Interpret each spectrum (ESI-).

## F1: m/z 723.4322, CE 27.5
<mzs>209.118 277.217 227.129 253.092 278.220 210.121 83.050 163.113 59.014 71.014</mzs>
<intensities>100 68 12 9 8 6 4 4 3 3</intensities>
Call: No confident match or formula.

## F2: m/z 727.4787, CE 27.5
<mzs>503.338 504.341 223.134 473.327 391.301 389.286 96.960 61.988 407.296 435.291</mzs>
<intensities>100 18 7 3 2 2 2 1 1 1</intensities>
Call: Unassigned.

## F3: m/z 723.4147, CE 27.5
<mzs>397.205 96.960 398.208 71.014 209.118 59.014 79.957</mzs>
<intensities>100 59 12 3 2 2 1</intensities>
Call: Unassigned.

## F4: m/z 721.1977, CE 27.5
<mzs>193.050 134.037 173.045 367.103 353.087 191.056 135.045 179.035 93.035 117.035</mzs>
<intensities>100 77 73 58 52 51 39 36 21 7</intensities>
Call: Composition C33H37O18-; not identified further. Estimated probability 0.99.
Peak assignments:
  m/z 93.035 C6H5O-
  m/z 117.035 C8H5O-
  m/z 134.037 C8H6O2-•
  m/z 135.045 C8H7O2-
  m/z 173.045 C7H9O5-
  m/z 179.035 C9H7O4-
  m/z 191.056 C7H11O6-
  m/z 193.050 C10H9O4-
  m/z 353.087 C16H17O9-
  m/z 367.103 C17H19O9-

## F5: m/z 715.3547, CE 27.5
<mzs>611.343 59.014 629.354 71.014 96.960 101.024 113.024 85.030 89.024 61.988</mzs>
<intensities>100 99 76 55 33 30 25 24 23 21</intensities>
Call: Level 3: related to the [M-H]- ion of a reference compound, C=C1C(OC2OC(CO)C(O)C(O)C2O)CC2C(C)(C)C(O)CCC2(C)C1CCC(C)=CCOC(=O)CC(=O)O, with +C6H10O4 (+146.0579 Da). Formula C35H56O15, [M-H]-. Treat the relationship as a lead only.
Peak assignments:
  m/z 59.014 C2H3O2-
  m/z 71.014 C3H3O2-
  m/z 85.030 C4H5O2-
  m/z 89.024 C3H5O3-
  m/z 101.024 C4H5O3-
  m/z 113.024 C5H5O3-
  m/z 611.343 C32H51O11-
  m/z 629.354 C32H53O12- loss of C3H2O3

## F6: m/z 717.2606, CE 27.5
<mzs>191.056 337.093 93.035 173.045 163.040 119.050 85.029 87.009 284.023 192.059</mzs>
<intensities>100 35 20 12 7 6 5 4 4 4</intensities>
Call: No annotation.

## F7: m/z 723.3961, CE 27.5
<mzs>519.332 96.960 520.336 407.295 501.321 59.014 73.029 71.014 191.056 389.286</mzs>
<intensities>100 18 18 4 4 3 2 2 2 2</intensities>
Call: Not annotated.

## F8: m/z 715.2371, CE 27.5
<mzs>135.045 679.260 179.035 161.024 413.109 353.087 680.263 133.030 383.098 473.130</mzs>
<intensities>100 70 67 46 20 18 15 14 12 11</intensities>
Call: Ion C33H44ClO15-, likely [M+Cl]- of C33H44O15; structure open. Estimated probability 0.96.
Peak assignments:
  m/z 133.030 C8H5O2-
  m/z 135.045 C8H7O2-
  m/z 161.024 C9H5O3-
  m/z 179.035 C9H7O4-
  m/z 353.087 C10H22ClO11-
  m/z 383.098 C17H19O10-
  m/z 679.260 C33H43O15- loss of HCl

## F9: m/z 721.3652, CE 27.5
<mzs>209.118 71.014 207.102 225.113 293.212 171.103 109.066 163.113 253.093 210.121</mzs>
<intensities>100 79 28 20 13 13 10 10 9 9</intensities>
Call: Precursor ion composition C34H57O16-; no structure assigned.
Peak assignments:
  m/z 71.014 C3H3O2-
  m/z 109.066 C7H9O-
  m/z 163.113 C11H15O-
  m/z 171.103 C9H15O3-
  m/z 207.102 C12H15O3-
  m/z 209.118 C12H17O3-
  m/z 225.113 C12H17O4-
  m/z 253.093 C9H17O8-
  m/z 293.212 C18H29O3-

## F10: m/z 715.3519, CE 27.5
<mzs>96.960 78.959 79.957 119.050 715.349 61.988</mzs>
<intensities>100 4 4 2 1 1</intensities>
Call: No confident match or formula.

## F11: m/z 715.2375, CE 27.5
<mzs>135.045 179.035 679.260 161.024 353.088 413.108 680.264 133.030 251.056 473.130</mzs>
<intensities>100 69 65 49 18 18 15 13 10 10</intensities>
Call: Ion C33H44ClO15-, likely [M+Cl]- of C33H44O15; structure open. Estimated probability 0.96.
Peak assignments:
  m/z 133.030 C8H5O2-
  m/z 135.045 C8H7O2-
  m/z 161.024 C9H5O3-
  m/z 179.035 C9H7O4-
  m/z 251.056 C12H11O6-
  m/z 353.088 C16H17O9-
  m/z 413.108 C12H26ClO13-
  m/z 679.260 C33H43O15- loss of HCl

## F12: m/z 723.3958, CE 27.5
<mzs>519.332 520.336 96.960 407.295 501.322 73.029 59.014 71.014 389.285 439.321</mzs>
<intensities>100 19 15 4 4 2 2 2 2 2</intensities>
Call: No annotation.

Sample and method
Species named by the depositors: Coffea arabica
Acquired on: Q Exactive
Study: Reference metabolome of Coffea arabica, several tissues, redundant spectra removed
